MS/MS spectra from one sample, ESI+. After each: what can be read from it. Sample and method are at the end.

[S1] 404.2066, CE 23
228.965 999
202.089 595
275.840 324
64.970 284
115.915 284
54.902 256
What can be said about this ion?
No annotation. RT = 25.5 min

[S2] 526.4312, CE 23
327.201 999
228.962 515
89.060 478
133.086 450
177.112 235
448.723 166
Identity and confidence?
Ion C27H60NO8+, likely [M+NH4]+ of C27H56O8; structure open. Class: Organooxygen compounds. RT = 26.6 min.
Peak assignments: 327.201 C14H31O8+
Structure candidates for C27H56O8 [M+NH4]+, most likely first: CCCCCCCCCCCCCOCCOCCOCCOCCOCCOCCOCCO (19%); CCCCCCCCCCCC(C)OCCOCCOCCOCCOCCOCCOCCO (in silico) (10%); something else (71%)

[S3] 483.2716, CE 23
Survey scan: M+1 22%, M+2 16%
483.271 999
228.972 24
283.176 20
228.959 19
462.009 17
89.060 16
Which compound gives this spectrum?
Unknown. RT = 26.7 min

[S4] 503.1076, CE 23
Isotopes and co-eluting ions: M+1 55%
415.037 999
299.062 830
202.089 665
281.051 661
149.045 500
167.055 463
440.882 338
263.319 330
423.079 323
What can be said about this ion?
Not annotated. RT = 28.1 min

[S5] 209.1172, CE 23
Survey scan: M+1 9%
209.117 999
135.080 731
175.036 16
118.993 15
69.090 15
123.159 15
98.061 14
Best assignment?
The ion is C12H17O3+. RT = 28.0 min.
Peak assignments: 135.080 C9H11O+ (C3H6O2 lost); 209.117 C12H17O3+ (precursor)

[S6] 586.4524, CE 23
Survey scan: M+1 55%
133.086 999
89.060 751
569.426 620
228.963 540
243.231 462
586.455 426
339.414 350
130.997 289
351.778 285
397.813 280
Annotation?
Ion C29H64NO10+, likely [M+NH4]+ of C29H60O10; structure open. Class: Organooxygen compounds. RT = 26.4 min.
Peak assignments: 89.060 C4H9O2+; 130.997 C4H3O5+; 133.086 C6H13O3+; 569.426 C29H61O10+ (NH3 lost); 586.455 C29H64NO10+ (precursor)
Structure candidates for C29H60O10 [M+NH4]+, most likely first: CCCCCCCCCCCOCCOCCOCCOCCOCCOCCOCCOCCOCCO (52%); something else (48%)

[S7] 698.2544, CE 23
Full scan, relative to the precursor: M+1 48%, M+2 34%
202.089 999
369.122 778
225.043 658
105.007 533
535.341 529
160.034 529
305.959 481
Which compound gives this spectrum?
Unassigned. RT = 24.3 min

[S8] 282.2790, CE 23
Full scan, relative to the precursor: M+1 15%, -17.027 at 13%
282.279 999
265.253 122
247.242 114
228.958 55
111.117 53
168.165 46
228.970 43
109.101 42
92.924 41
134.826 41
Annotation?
The ion is C18H36NO+. RT = 26.9 min.
Peak assignments: 109.101 C8H13+; 111.117 C8H15+; 247.242 C18H31+ (H2O + NH3 lost); 265.253 C18H33O+ (NH3 lost); 282.279 C18H36NO+ (precursor)

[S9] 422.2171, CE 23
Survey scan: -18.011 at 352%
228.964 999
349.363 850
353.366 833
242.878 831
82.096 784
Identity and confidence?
Not annotated. RT = 25.7 min

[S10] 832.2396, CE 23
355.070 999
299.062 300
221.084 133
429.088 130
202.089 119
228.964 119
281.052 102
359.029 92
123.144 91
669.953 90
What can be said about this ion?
No confident match or formula. RT = 25.9 min

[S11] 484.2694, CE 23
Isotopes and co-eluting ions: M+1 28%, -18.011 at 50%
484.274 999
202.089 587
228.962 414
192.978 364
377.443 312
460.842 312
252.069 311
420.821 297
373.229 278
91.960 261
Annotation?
Unknown. RT = 24.7 min

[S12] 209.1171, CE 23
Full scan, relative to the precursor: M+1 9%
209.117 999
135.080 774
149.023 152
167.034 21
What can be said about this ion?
The ion is C12H17O3+. RT = 27.5 min.
Peak assignments: 135.080 C9H11O+ (C3H6O2 lost); 209.117 C12H17O3+ (precursor)

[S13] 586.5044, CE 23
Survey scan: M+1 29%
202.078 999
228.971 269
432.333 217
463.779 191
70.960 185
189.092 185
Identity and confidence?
Not annotated. RT = 27.9 min

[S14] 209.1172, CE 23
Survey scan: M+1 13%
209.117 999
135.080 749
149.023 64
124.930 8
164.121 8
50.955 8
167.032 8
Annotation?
The ion is C12H17O3+. RT = 27.3 min.
Peak assignments: 135.080 C9H11O+ (C3H6O2 lost); 209.117 C12H17O3+ (precursor)

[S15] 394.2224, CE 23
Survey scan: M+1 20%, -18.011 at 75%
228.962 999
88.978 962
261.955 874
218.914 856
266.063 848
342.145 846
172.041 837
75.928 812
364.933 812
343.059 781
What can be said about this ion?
Unassigned. RT = 25.7 min

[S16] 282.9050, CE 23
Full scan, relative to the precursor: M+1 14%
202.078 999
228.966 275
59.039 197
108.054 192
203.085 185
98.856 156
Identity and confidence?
No annotation. RT = 25.8 min

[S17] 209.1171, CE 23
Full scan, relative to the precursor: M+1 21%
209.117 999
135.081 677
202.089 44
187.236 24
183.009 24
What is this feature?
The ion is C12H17O3+. RT = 25.5 min.
Peak assignments: 135.081 C9H11O+ (C3H6O2 lost); 209.117 C12H17O3+ (precursor)
Structure candidates for C12H16O3 [M+H]+, most likely first: ethyl 2-(4-methoxyphenyl)propanoate, CCOC(=O)C(C)c1ccc(OC)cc1 (14%); something else (86%)

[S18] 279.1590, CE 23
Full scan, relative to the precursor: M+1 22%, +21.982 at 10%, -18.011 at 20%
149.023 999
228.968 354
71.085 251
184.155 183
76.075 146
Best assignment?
The ion is C16H23O4+. Class: Benzene and substituted derivatives. RT = 27.6 min.
Peak assignments: 71.085 C5H11+; 149.023 C8H5O3+
Structure candidates for C16H22O4 [M+H]+, most likely first: MEHP, CCCCC(CC)COC(=O)c1ccccc1C(=O)O (30%); 2-Methyl butyl propyl phthalate, CCCOC(=O)c1ccccc1C(=O)OCC(C)CC (9%); Octyl hydrogen phthalate, CCCCCCCCOC(=O)c1ccccc1C(=O)O (8%); Dibutyl phthalate, CCCCOC(=O)c1ccccc1C(=O)OCCCC (5%); 2-(5-methylheptoxycarbonyl)benzoic acid, CCC(C)CCCCOC(=O)c1ccccc1C(=O)O (4%); something else (44%)

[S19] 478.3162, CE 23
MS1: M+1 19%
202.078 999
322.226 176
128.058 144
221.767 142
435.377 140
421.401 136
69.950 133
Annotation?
Not annotated. RT = 24.8 min

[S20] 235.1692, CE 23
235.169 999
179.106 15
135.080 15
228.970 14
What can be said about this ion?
The ion is C15H23O2+. RT = 26.5 min.
Peak assignments: 135.080 C9H11O+; 179.106 C11H15O2+ (C4H8 lost); 235.169 C15H23O2+ (precursor)

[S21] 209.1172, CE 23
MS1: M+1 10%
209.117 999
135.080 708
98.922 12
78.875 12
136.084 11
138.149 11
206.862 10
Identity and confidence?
The ion is C12H17O3+. RT = 26.4 min.
Peak assignments: 135.080 C9H11O+ (C3H6O2 lost); 209.117 C12H17O3+ (precursor)

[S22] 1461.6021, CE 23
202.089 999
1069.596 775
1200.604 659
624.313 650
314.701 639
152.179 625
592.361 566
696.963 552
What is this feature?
Unassigned. RT = 24.3 min

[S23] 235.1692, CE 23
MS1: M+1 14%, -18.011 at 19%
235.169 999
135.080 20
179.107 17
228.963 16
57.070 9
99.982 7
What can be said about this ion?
The ion is C15H23O2+. RT = 27.2 min.
Peak assignments: 57.070 C4H9+; 135.080 C9H11O+; 179.107 C11H15O2+ (C4H8 lost); 235.169 C15H23O2+ (precursor)

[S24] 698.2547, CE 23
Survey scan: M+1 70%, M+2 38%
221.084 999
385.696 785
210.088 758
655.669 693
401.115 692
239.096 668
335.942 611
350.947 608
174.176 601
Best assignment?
Unknown. RT = 25.6 min

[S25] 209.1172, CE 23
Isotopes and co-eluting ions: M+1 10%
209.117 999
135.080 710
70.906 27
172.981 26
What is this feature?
The ion is C12H17O3+. RT = 24.6 min.
Peak assignments: 135.080 C9H11O+ (C3H6O2 lost); 209.117 C12H17O3+ (precursor)

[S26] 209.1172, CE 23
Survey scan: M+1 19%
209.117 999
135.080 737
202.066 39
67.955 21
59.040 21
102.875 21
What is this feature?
The ion is C12H17O3+. RT = 26.2 min.
Peak assignments: 135.080 C9H11O+ (C3H6O2 lost); 209.117 C12H17O3+ (precursor)
Structure candidates for C12H16O3 [M+H]+, most likely first: ethyl 2-(4-methoxyphenyl)propanoate, CCOC(=O)C(C)c1ccc(OC)cc1 (14%); something else (86%)

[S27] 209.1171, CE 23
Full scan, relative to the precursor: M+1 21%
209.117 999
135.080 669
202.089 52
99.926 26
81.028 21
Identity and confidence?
The ion is C12H17O3+. RT = 25.0 min.
Peak assignments: 135.080 C9H11O+ (C3H6O2 lost); 209.117 C12H17O3+ (precursor)
Structure candidates for C12H16O3 [M+H]+, most likely first: ethyl 2-(4-methoxyphenyl)propanoate, CCOC(=O)C(C)c1ccc(OC)cc1 (14%); something else (86%)

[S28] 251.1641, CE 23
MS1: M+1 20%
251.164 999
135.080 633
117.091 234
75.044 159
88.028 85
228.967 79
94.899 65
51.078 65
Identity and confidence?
The ion is C15H23O3+. RT = 27.5 min.
Peak assignments: 75.044 C3H7O2+; 117.091 C6H13O2+; 135.080 C9H11O+; 251.164 C15H23O3+ (precursor)

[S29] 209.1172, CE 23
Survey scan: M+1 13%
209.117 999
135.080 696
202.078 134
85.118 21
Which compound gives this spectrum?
The ion is C12H17O3+. RT = 28.2 min.
Peak assignments: 135.080 C9H11O+ (C3H6O2 lost); 209.117 C12H17O3+ (precursor)

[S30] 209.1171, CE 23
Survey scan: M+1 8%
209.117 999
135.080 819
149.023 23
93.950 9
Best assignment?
The ion is C12H17O3+. RT = 27.1 min.
Peak assignments: 135.080 C9H11O+ (C3H6O2 lost); 209.117 C12H17O3+ (precursor)
Structure candidates for C12H16O3 [M+H]+, most likely first: ethyl 2-(4-methoxyphenyl)propanoate, CCOC(=O)C(C)c1ccc(OC)cc1 (14%); something else (86%)

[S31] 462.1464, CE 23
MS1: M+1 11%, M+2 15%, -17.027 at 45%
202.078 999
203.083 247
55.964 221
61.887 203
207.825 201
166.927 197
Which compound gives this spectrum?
Unknown. RT = 28.4 min

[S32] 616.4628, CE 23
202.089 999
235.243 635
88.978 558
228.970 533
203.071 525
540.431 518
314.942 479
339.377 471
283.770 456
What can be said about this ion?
No confident match or formula. RT = 25.5 min

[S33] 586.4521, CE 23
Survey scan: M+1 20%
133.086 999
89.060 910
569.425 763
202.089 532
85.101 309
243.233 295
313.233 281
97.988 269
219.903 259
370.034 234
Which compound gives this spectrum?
The ion is C29H64NO10+. Class: Organooxygen compounds. RT = 26.8 min.
Peak assignments: 85.101 C6H13+; 89.060 C4H9O2+; 133.086 C6H13O3+; 243.233 C15H31O2+; 569.425 C29H61O10+ (NH3 lost)

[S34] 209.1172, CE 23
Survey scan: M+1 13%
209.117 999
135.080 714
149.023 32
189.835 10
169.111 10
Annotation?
The ion is C12H17O3+. RT = 27.8 min.
Peak assignments: 135.080 C9H11O+ (C3H6O2 lost); 209.117 C12H17O3+ (precursor)

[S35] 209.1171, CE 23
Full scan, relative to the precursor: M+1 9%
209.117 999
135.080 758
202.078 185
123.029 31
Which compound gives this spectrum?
The ion is C12H17O3+. RT = 24.2 min.
Peak assignments: 135.080 C9H11O+ (C3H6O2 lost); 209.117 C12H17O3+ (precursor)

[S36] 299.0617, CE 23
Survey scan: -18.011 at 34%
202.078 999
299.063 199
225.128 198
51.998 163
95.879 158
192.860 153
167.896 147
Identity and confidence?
Unknown. RT = 26.1 min

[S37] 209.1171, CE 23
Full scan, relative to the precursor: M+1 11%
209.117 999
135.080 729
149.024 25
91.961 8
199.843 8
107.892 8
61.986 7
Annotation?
The ion is C12H17O3+. RT = 26.9 min.
Peak assignments: 135.080 C9H11O+ (C3H6O2 lost); 209.117 C12H17O3+ (precursor)

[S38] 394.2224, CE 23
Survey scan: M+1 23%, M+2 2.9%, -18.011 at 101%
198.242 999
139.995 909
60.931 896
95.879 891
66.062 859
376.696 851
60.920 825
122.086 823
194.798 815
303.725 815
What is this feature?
No annotation. RT = 27.2 min

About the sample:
Organism: Homo sapiens
Mass spectrometer: Thermo Orbitrap Exploris 240
Study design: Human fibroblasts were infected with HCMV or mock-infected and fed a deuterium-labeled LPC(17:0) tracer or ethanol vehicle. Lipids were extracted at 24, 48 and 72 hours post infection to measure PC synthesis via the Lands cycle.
Material: cultured fibroblast cells
Strain: HFF-hTERT fibroblasts
Time: 24 hours post infection
Treatment: mock infection
Run details: infection status: Uninfected
Dataset: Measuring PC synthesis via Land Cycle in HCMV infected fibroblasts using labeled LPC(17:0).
